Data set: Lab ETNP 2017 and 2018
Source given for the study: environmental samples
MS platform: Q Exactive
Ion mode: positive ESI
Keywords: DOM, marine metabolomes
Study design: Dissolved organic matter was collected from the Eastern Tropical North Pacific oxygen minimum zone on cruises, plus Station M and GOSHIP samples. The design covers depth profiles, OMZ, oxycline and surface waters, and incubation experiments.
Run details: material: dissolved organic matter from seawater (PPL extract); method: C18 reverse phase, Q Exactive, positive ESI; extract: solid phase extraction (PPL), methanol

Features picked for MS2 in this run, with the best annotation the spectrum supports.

{"id": "F1", "parentMz": 402.1749, "z": "1+", "retentionTimeS": 217, "mz": [261.1123,275.1277,289.1069,307.1176,321.1330,335.1125,339.1430,349.1277,367.1385,385.1492], "RelativeIntensity": [366,325,414,488,638,324,599,545,999,333], "label": ["C15H17O4+","C16H19O4+","C16H17O5+","C16H19O6+ (C2H9NO3 lost)","C17H21O6+ (CH7NO3 lost)","C17H19O7+ (CH9NO2 lost)","C17H23O7+ (CH5NO2 lost)","C18H21O7+ (2 H2O + NH3 lost)","C18H23O8+ (H2O + NH3 lost)","C18H25O9+ (NH3 lost)"]}
ID: C18H28NO9+; most likely C18H24O9 as [M+NH4]+. No structure assigned. Confidence 0.99.

{"id": "F2", "parentMz": 381.1558, "z": "1+", "retentionTimeS": 217, "mz": [215.1071,229.1220,257.1171,271.1328,299.1280,303.1234,317.1388,345.1332,363.1452,381.1554], "RelativeIntensity": [392,440,529,432,437,426,666,531,748,999], "label": ["C14H15O2+","C15H17O2+","C16H17O3+","C17H19O3+","C18H19O4+ (CH6O4 lost)","C17H19O5+ (C2H6O3 lost)","C18H21O5+ (CH2O2 + H2O lost)","C19H21O6+ (2 H2O lost)","C19H23O7+ (H2O lost)","C19H25O8+ precursor"]}
ID: C19H25O8+; most likely C19H24O8 as [M+H]+. No structure assigned. Confidence 0.92.

{"id": "F3", "parentMz": 369.1532, "z": "1+", "retentionTimeS": 218, "mz": [203.1063,231.1016,245.1166,259.1329,273.1125,287.1278,291.1229,305.1385,333.1332,351.1442], "RelativeIntensity": [482,614,737,605,717,793,889,999,906,865], "label": ["C13H15O2+","C14H15O3+","C15H17O3+","C16H19O3+","C16H17O4+ (C2H8O4 lost)","C17H19O4+ (CH6O4 lost)","C16H19O5+ (C2H6O3 lost)","C17H21O5+ (CH2O2 + H2O lost)","C18H21O6+ (2 H2O lost)","C18H23O7+ (H2O lost)"]}
ID: C18H25O8+; most likely C18H24O8 as [M+H]+. No structure assigned. Confidence 0.89.

{"id": "F4", "parentMz": 351.1438, "z": "1+", "retentionTimeS": 218, "mz": [199.1116,227.1070,245.1175,259.1330,287.1283,305.1387,315.1227,333.1344,333.1718,351.1456], "RelativeIntensity": [323,300,316,353,533,559,379,632,303,999], "label": ["C14H15O+","C15H15O2+","C15H17O3+","C16H19O3+ (C2H4O4 lost)","C17H19O4+ (CH2O2 + H2O lost)","C17H21O5+ (CH2O2 lost)","C18H19O5+ (2 H2O lost)","C18H21O6+ (H2O lost)","","C18H23O7+ precursor"]}
ID: Composition C18H23O7+; not identified further. Confidence 1.00.

{"id": "F5", "parentMz": 384.1653, "z": "1+", "retentionTimeS": 219, "mz": [275.1280,303.1228,303.1590,321.1333,331.1173,331.1545,349.1278,349.1650,367.1387,367.1762], "RelativeIntensity": [337,726,376,726,484,501,999,701,847,333], "label": ["C16H19O4+","C17H19O5+ (CH7NO3 lost)","","C17H21O6+ (CH5NO2 lost)","C18H19O6+ (2 H2O + NH3 lost)","","C18H21O7+ (H2O + NH3 lost)","","C18H23O8+ (NH3 lost)",""]}
ID: Composition C18H26NO8+; not identified further. Confidence 1.00.

{"id": "F6", "parentMz": 339.1441, "z": "1+", "retentionTimeS": 220, "mz": [173.0962,215.1070,229.1221,233.1168,261.1124,275.1278,293.1386,303.1227,321.1336,339.1448], "RelativeIntensity": [613,765,651,659,639,996,739,692,999,807], "label": ["C12H13O+","C14H15O2+","C15H17O2+","C14H17O3+","C15H17O4+ (C2H6O3 lost)","C16H19O4+ (CH2O2 + H2O lost)","C16H21O5+ (CH2O2 lost)","C17H19O5+ (2 H2O lost)","C17H21O6+ (H2O lost)","C17H23O7+ precursor"]}
ID: C17H23O7+; most likely C17H22O7 as [M+H]+. No structure assigned. Confidence 0.96.

{"id": "F7", "parentMz": 384.1632, "z": "1+", "retentionTimeS": 221, "mz": [275.1276,303.1224,303.1587,321.1331,331.1169,331.1540,349.1277,349.1650,367.1384,367.1761], "RelativeIntensity": [295,485,309,562,410,446,999,481,824,320], "label": ["C16H19O4+","C17H19O5+ (CH7NO3 lost)","","C17H21O6+ (CH5NO2 lost)","C18H19O6+ (2 H2O + NH3 lost)","","C18H21O7+ (H2O + NH3 lost)","","C18H23O8+ (NH3 lost)",""]}
ID: C18H26NO8+; most likely C18H22O8 as [M+NH4]+. No structure assigned. Confidence 0.98.

{"id": "F8", "parentMz": 423.1645, "z": "1+", "retentionTimeS": 221, "mz": [281.1174,285.1122,299.1278,327.1231,341.1384,345.1340,359.1486,387.1413,405.1552,423.1653], "RelativeIntensity": [226,229,318,232,233,220,313,307,449,999], "label": ["C18H17O3+","C17H17O4+","C18H19O4+","C19H19O5+ (C2H8O4 lost)","C20H21O5+ (CH6O4 lost)","C19H21O6+ (C2H6O3 lost)","C20H23O6+ (CH2O2 + H2O lost)","","C21H25O8+ (H2O lost)","C21H27O9+ precursor"]}
ID: C21H27O9+; most likely C21H26O9 as [M+H]+. No structure assigned. Confidence 0.87.

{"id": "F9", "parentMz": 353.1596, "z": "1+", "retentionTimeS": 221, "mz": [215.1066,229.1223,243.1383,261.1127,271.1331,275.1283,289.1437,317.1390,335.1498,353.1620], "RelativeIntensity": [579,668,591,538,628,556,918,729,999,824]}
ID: Unassigned.

{"id": "F10", "parentMz": 381.1537, "z": "1+", "retentionTimeS": 222, "mz": [215.1067,229.1221,257.1171,271.1330,299.1277,303.1234,317.1388,345.1331,363.1446,381.1548], "RelativeIntensity": [454,441,552,468,446,550,833,522,769,999], "label": ["C14H15O2+","C15H17O2+","C16H17O3+","C17H19O3+","C18H19O4+ (CH6O4 lost)","C17H19O5+ (C2H6O3 lost)","C18H21O5+ (CH2O2 + H2O lost)","C19H21O6+ (2 H2O lost)","C19H23O7+ (H2O lost)","C19H25O8+ precursor"]}
ID: Composition C19H25O8+; not identified further. Confidence 1.00.

{"id": "F11", "parentMz": 402.1755, "z": "1+", "retentionTimeS": 222, "mz": [261.1122,289.1068,303.1225,307.1173,321.1327,335.1118,339.1435,349.1273,367.1383,385.1485], "RelativeIntensity": [378,424,324,537,588,342,617,531,999,446], "label": ["C15H17O4+","C16H17O5+","C17H19O5+ (CH9NO4 lost)","C16H19O6+ (C2H9NO3 lost)","C17H21O6+ (CH7NO3 lost)","C17H19O7+ (CH9NO2 lost)","C17H23O7+ (CH5NO2 lost)","C18H21O7+ (2 H2O + NH3 lost)","C18H23O8+ (H2O + NH3 lost)","C18H25O9+ (NH3 lost)"]}
ID: C18H28NO9+; most likely C18H24O9 as [M+NH4]+. No structure assigned. Confidence 0.97.

{"id": "F12", "parentMz": 444.1857, "z": "1+", "retentionTimeS": 222, "mz": [117.0545,303.1226,331.1179,349.1279,363.1441,377.1233,381.1547,391.1342,409.1482,427.1599], "RelativeIntensity": [627,454,547,576,652,421,453,544,999,408], "label": ["C5H9O3+","C17H19O5+","C18H19O6+","C18H21O7+ (C2H9NO3 lost)","C19H23O7+ (CH7NO3 lost)","C19H21O8+ (CH9NO2 lost)","C19H25O8+ (CH5NO2 lost)","","C20H25O9+ (H2O + NH3 lost)","C20H27O10+ (NH3 lost)"]}
ID: Composition C20H30NO10+; not identified further. Confidence 1.00.

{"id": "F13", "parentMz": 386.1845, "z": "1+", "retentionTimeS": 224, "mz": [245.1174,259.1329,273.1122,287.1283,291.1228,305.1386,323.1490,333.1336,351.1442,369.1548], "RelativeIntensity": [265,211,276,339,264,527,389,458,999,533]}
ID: Unassigned.

{"id": "F14", "parentMz": 351.1441, "z": "1+", "retentionTimeS": 224, "mz": [227.1071,245.1171,259.1328,273.1126,287.1279,305.1386,315.1225,333.1337,333.1711,351.1443], "RelativeIntensity": [356,434,394,333,728,532,352,689,344,999], "label": ["C15H15O2+","C15H17O3+","C16H19O3+ (C2H4O4 lost)","C16H17O4+ (C2H6O3 lost)","C17H19O4+ (CH2O2 + H2O lost)","C17H21O5+ (CH2O2 lost)","C18H19O5+ (2 H2O lost)","C18H21O6+ (H2O lost)","","C18H23O7+ precursor"]}
ID: Composition C18H23O7+; not identified further. Confidence 1.00.

{"id": "F15", "parentMz": 428.1939, "z": "1+", "retentionTimeS": 224, "mz": [287.1282,301.1435,315.1227,329.1384,333.1335,347.1487,365.1602,375.1437,393.1542,411.1690], "RelativeIntensity": [346,321,414,327,468,539,399,520,999,464], "label": ["C17H19O4+","C18H21O4+","C18H19O5+","C19H21O5+ (CH9NO4 lost)","C18H21O6+ (C2H9NO3 lost)","C19H23O6+ (CH7NO3 lost)","C19H25O7+ (CH5NO2 lost)","C20H23O7+ (2 H2O + NH3 lost)","C20H25O8+ (H2O + NH3 lost)",""]}
ID: C20H30NO9+; most likely C20H26O9 as [M+NH4]+. No structure assigned. Confidence 0.98.

{"id": "F16", "parentMz": 453.1787, "z": "1+", "retentionTimeS": 226, "mz": [241.1232,269.1175,311.1278,329.1388,357.1330,371.1490,375.1448,389.1598,417.1491,435.1677], "RelativeIntensity": [687,723,885,945,898,999,803,755,739,915], "label": ["","","","","","","","","","C21H20FN8O2+ (H2O lost)"]}
ID: Ion C21H22FN8O3+; neutral C21H21FN8O3, RDBE 15; structure open.

{"id": "F17", "parentMz": 381.1531, "z": "1+", "retentionTimeS": 227, "mz": [215.1067,257.1172,275.1279,299.1277,303.1227,317.1384,335.1494,345.1331,363.1445,381.1538], "RelativeIntensity": [396,559,391,433,407,667,407,470,691,999], "label": ["C14H15O2+","C16H17O3+","C16H19O4+","C18H19O4+ (CH6O4 lost)","C17H19O5+ (C2H6O3 lost)","C18H21O5+ (CH2O2 + H2O lost)","C18H23O6+ (CH2O2 lost)","C19H21O6+ (2 H2O lost)","C19H23O7+ (H2O lost)","C19H25O8+ precursor"]}
ID: C19H25O8+; most likely C19H24O8 as [M+H]+. No structure assigned. Confidence 0.92.

{"id": "F18", "parentMz": 384.1646, "z": "1+", "retentionTimeS": 228, "mz": [275.1277,303.1226,303.1588,321.1331,331.1169,331.1541,349.1277,349.1647,367.1382,367.1761], "RelativeIntensity": [413,630,459,657,434,519,999,743,721,531], "label": ["C16H19O4+","C17H19O5+ (CH7NO3 lost)","","C17H21O6+ (CH5NO2 lost)","C18H19O6+ (2 H2O + NH3 lost)","","C18H21O7+ (H2O + NH3 lost)","","C18H23O8+ (NH3 lost)",""]}
ID: C18H26NO8+; most likely C18H22O8 as [M+NH4]+. No structure assigned. Confidence 0.98.

{"id": "F19", "parentMz": 365.1601, "z": "1+", "retentionTimeS": 228, "mz": [241.1225,255.1380,259.1327,273.1487,287.1283,301.1435,319.1544,329.1387,347.1498,365.1612], "RelativeIntensity": [457,339,320,350,370,647,525,398,714,999], "label": ["C16H17O2+","C17H19O2+","C16H19O3+","C17H21O3+ (C2H4O4 lost)","C17H19O4+ (C2H6O3 lost)","C18H21O4+ (CH2O2 + H2O lost)","C18H23O5+ (CH2O2 lost)","C19H21O5+ (2 H2O lost)","C19H23O6+ (H2O lost)","C19H25O7+ precursor"]}
ID: C19H25O7+; most likely C19H24O7 as [M+H]+. No structure assigned. Confidence 0.97.

{"id": "F20", "parentMz": 423.1656, "z": "1+", "retentionTimeS": 228, "mz": [299.1277,313.1438,327.1233,341.1385,345.1340,359.1487,377.1606,387.1401,405.1536,423.1654], "RelativeIntensity": [266,285,286,249,312,343,247,301,372,999], "label": ["C18H19O4+","C19H21O4+","C19H19O5+ (C2H8O4 lost)","C20H21O5+ (CH6O4 lost)","C19H21O6+ (C2H6O3 lost)","C20H23O6+ (CH2O2 + H2O lost)","C20H25O7+ (CH2O2 lost)","","C21H25O8+ (H2O lost)","C21H27O9+ precursor"]}
ID: Composition C21H27O9+; not identified further. Class: Prenol lipids. Confidence 0.97.

{"id": "F21", "parentMz": 440.1938, "z": "1+", "retentionTimeS": 229, "mz": [299.1280,327.1230,341.1383,345.1335,359.1492,377.1620,387.1401,391.1398,405.1533,423.1668], "RelativeIntensity": [418,354,301,403,697,490,509,287,999,523], "label": ["C18H19O4+","C19H19O5+","C20H21O5+ (CH9NO4 lost)","C19H21O6+ (C2H9NO3 lost)","C20H23O6+ (CH7NO3 lost)","","","C20H23O8+ (CH7NO lost)","C21H25O8+ (H2O + NH3 lost)","C21H27O9+ (NH3 lost)"]}
ID: C21H30NO9+; most likely C21H26O9 as [M+NH4]+. No structure assigned. Confidence 0.93.

{"id": "F22", "parentMz": 351.1435, "z": "1+", "retentionTimeS": 230, "mz": [199.1117,227.1068,245.1168,259.1328,287.1279,287.1640,305.1389,333.1339,333.1709,351.1437], "RelativeIntensity": [326,369,361,394,548,333,476,559,341,999], "label": ["C14H15O+","C15H15O2+","C15H17O3+","C16H19O3+ (C2H4O4 lost)","C17H19O4+ (CH2O2 + H2O lost)","","C17H21O5+ (CH2O2 lost)","C18H21O6+ (H2O lost)","","C18H23O7+ precursor"]}
ID: Composition C18H23O7+; not identified further. Confidence 1.00.

{"id": "F23", "parentMz": 428.1924, "z": "1+", "retentionTimeS": 230, "mz": [287.1278,315.1226,329.1383,333.1334,347.1491,361.1280,365.1595,375.1436,393.1549,411.1685], "RelativeIntensity": [369,488,405,456,675,371,559,621,999,435], "label": ["C17H19O4+","C18H19O5+","C19H21O5+ (CH9NO4 lost)","C18H21O6+ (C2H9NO3 lost)","C19H23O6+ (CH7NO3 lost)","C19H21O7+ (CH9NO2 lost)","C19H25O7+ (CH5NO2 lost)","C20H23O7+ (2 H2O + NH3 lost)","C20H25O8+ (H2O + NH3 lost)",""]}
ID: C20H30NO9+; most likely C20H26O9 as [M+NH4]+. No structure assigned. Confidence 0.98.

{"id": "F24", "parentMz": 414.1730, "z": "1+", "retentionTimeS": 230, "mz": [273.1120,319.1176,333.1331,333.1700,351.1441,361.1276,361.1656,379.1385,379.1767,397.1458], "RelativeIntensity": [420,494,670,408,654,567,531,999,585,633], "label": ["C16H17O4+","C17H19O6+ (C2H9NO3 lost)","C18H21O6+ (CH7NO3 lost)","","C18H23O7+ (CH5NO2 lost)","C19H21O7+ (2 H2O + NH3 lost)","","C19H23O8+ (H2O + NH3 lost)","",""]}
ID: C19H28NO9+; most likely C19H24O9 as [M+NH4]+. No structure assigned. Confidence 0.99.

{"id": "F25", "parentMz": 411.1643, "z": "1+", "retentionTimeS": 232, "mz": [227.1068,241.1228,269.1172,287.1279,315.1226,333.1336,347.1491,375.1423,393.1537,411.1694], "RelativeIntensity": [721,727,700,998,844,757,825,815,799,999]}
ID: Unknown.

{"id": "F26", "parentMz": 381.1529, "z": "1+", "retentionTimeS": 233, "mz": [215.1070,229.1221,257.1173,271.1330,303.1228,317.1386,335.1494,345.1331,363.1449,381.1538], "RelativeIntensity": [456,491,551,459,502,588,419,435,681,999], "label": ["C14H15O2+","C15H17O2+","C16H17O3+","C17H19O3+","C17H19O5+ (C2H6O3 lost)","C18H21O5+ (CH2O2 + H2O lost)","C18H23O6+ (CH2O2 lost)","C19H21O6+ (2 H2O lost)","C19H23O7+ (H2O lost)","C19H25O8+ precursor"]}
ID: C19H25O8+; most likely C19H24O8 as [M+H]+. No structure assigned. Confidence 0.92.

{"id": "F27", "parentMz": 428.1911, "z": "1+", "retentionTimeS": 234, "mz": [287.1280,315.1230,333.1337,347.1490,351.1439,361.1283,365.1597,375.1438,393.1549,411.1681], "RelativeIntensity": [387,405,479,586,314,349,531,551,999,500], "label": ["C17H19O4+","C18H19O5+","C18H21O6+ (C2H9NO3 lost)","C19H23O6+ (CH7NO3 lost)","C18H23O7+ (C2H7NO2 lost)","C19H21O7+ (CH9NO2 lost)","C19H25O7+ (CH5NO2 lost)","C20H23O7+ (2 H2O + NH3 lost)","C20H25O8+ (H2O + NH3 lost)",""]}
ID: C20H30NO9+; most likely C20H26O9 as [M+NH4]+. No structure assigned. Confidence 0.98.

{"id": "F28", "parentMz": 398.1805, "z": "1+", "retentionTimeS": 234, "mz": [257.1174,289.1436,303.1225,317.1384,335.1485,345.1329,345.1701,363.1437,363.1817,381.1544], "RelativeIntensity": [300,301,325,642,613,421,321,999,326,682], "label": ["C16H17O3+","C17H21O4+","C17H19O5+ (C2H9NO3 lost)","C18H21O5+ (CH7NO3 lost)","C18H23O6+ (CH5NO2 lost)","C19H21O6+ (2 H2O + NH3 lost)","","C19H23O7+ (H2O + NH3 lost)","","C19H25O8+ (NH3 lost)"]}
ID: C19H28NO8+; most likely C19H24O8 as [M+NH4]+. No structure assigned. Confidence 0.99.

{"id": "F29", "parentMz": 369.1549, "z": "1+", "retentionTimeS": 236, "mz": [203.1067,217.1220,231.1024,245.1172,273.1124,287.1273,291.1229,305.1385,333.1332,351.1423], "RelativeIntensity": [681,668,671,891,854,799,789,999,656,878], "label": ["C13H15O2+","C14H17O2+","C14H15O3+","C15H17O3+","C16H17O4+ (C2H8O4 lost)","C17H19O4+ (CH6O4 lost)","C16H19O5+ (C2H6O3 lost)","C17H21O5+ (CH2O2 + H2O lost)","C18H21O6+ (2 H2O lost)","C18H23O7+ (H2O lost)"]}
ID: C18H25O8+; most likely C18H24O8 as [M+H]+. No structure assigned. Confidence 0.91.

{"id": "F30", "parentMz": 386.1803, "z": "1+", "retentionTimeS": 238, "mz": [190.1589,245.1169,273.1117,291.1222,305.1377,323.1483,333.1322,337.1272,351.1432,369.1547], "RelativeIntensity": [339,287,289,350,571,517,497,267,999,542], "label": ["C13H20N+","C15H17O3+","C16H17O4+","C16H19O5+ (C2H9NO3 lost)","C17H21O5+ (CH7NO3 lost)","C17H23O6+ (CH5NO2 lost)","C18H21O6+ (2 H2O + NH3 lost)","C17H21O7+ (CH7NO lost)","C18H23O7+ (H2O + NH3 lost)","C18H25O8+ (NH3 lost)"]}
ID: Composition C18H28NO8+; not identified further. Confidence 1.00.
